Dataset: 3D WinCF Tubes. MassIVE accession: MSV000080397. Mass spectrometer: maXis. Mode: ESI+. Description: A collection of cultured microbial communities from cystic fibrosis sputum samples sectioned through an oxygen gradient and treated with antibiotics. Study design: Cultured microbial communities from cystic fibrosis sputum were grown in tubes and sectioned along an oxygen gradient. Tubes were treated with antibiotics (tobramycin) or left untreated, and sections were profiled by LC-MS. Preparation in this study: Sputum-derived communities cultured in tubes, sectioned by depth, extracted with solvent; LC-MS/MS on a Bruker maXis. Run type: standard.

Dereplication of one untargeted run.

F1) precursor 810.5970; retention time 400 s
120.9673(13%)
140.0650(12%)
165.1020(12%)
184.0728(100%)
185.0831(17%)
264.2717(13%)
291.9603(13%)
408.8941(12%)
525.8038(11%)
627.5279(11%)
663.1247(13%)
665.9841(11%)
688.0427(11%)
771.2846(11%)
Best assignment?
Fragments are those of a phosphatidylcholine. Mass fits PC 38:4, C46H84NO8P, as [M+H]+.
Peaks: 120.9673 C2H2O4P+

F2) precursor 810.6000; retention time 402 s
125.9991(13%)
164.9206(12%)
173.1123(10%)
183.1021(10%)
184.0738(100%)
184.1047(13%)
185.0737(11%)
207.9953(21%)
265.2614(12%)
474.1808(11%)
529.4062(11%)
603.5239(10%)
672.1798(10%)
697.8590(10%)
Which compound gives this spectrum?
phosphatidylcholine; PC 38:4; C46H84NO8P; [M+H]+. Only the total of carbons and double bonds is known.
Peaks: 183.1021 C10H15O3+

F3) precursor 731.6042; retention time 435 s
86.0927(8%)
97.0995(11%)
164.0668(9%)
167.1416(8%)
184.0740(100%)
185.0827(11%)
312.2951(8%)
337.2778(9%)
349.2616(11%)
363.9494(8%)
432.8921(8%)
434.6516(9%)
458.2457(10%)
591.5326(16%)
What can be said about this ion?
sphingomyelin; SM 36:1;O2; C41H83N2O6P; [M+H]+.
Peaks: 97.0995 C7H13+; 167.1416 C11H19O+

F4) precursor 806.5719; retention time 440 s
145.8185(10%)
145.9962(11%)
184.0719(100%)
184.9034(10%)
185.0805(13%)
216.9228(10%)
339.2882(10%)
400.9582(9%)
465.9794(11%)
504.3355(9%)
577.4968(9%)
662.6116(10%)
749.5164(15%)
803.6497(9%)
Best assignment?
Fragments are those of a phosphatidylcholine. Mass fits PC 38:6, C46H80NO8P, as [M+H]+.
Peaks: 339.2882 C21H39O3+

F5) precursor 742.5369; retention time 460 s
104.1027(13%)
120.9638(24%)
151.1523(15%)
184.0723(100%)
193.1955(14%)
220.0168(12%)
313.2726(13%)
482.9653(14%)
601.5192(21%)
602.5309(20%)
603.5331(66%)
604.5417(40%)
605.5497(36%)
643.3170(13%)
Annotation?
Ion formula C41H77NO8P+; adduct and structure open.
Peaks: 193.1955 C14H25+; 220.0168 C10H7NO3P+; 313.2726 C19H37O3+; 601.5192 C39H69O4+; 603.5331 C39H71O4+; 605.5497 C39H73O4+

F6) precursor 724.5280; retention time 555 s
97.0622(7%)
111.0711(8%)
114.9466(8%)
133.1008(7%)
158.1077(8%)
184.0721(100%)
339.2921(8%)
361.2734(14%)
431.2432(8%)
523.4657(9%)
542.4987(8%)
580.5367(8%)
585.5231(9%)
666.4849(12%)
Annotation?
Ion formula probably C41H75NO7P+.
Peaks: 133.1008 C10H13+; 361.2734 C23H37O3+; 585.5231 C39H69O3+; 666.4849 C38H69NO6P+ loss of C3H6O

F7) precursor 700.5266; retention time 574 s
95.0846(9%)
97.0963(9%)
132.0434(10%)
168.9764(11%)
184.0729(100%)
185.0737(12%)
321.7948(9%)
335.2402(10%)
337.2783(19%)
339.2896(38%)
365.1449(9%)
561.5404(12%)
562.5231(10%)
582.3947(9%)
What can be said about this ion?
Ion formula probably C39H75NO7P+.
Peaks: 95.0846 C7H11+; 132.0434 C8H6NO+; 339.2896 C21H39O3+

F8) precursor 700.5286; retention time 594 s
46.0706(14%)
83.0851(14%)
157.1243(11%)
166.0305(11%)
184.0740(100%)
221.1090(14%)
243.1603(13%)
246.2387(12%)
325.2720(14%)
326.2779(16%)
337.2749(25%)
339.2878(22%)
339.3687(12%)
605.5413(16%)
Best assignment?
Ion formula probably C39H75NO7P+.
Peaks: 83.0851 C6H11+; 325.2720 C20H37O3+; 339.2878 C21H39O3+
